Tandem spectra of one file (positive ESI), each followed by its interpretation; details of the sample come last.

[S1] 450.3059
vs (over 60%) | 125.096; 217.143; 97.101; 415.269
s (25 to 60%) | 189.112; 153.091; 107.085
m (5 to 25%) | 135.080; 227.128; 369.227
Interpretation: Composition C22H44NO8+; not identified further. tR 5.4 min.
Fragment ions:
  97.101 C7H13+
  107.085 C8H11+
  153.091 C9H13O2+
  189.112 C9H17O4+
  217.143 C11H21O4+
  227.128 C12H19O4+
  369.227 C20H33O6+
  415.269 C22H39O7+

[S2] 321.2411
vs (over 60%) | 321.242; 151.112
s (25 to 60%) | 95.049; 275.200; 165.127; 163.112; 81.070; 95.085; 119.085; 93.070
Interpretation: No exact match. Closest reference: FA 18:3;O2 ([M+H-H2O]+ 293.2111), shifted by +28.0313 (+C2H4). Ion formula C20H33O3+. Treat the relationship as a lead only. tR 5.4 min.
Fragment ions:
  81.070 C6H9+
  93.070 C7H9+
  95.049 C6H7O+
  95.085 C7H11+
  119.085 C9H11+
  151.112 C10H15O+
  163.112 C11H15O+
  165.127 C11H17O+
  275.200 C18H27O2+
  321.242 C20H33O3+ (precursor)

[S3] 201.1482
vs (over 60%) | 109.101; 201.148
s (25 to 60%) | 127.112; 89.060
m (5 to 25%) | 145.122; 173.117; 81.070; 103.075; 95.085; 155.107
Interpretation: Composition C11H21O3+; not identified further. tR 5.4 min.
Fragment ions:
  81.070 C6H9+
  95.085 C7H11+
  103.075 C5H11O2+
  109.101 C8H13+
  127.112 C8H15O+
  145.122 C8H17O2+
  155.107 C9H15O2+
  173.117 C9H17O3+
  201.148 C11H21O3+ (precursor)

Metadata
Source given for the study: Homo sapiens
MS platform: Q Exactive
Sample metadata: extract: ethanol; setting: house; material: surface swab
Dataset: Homechem LCMS data
Tags: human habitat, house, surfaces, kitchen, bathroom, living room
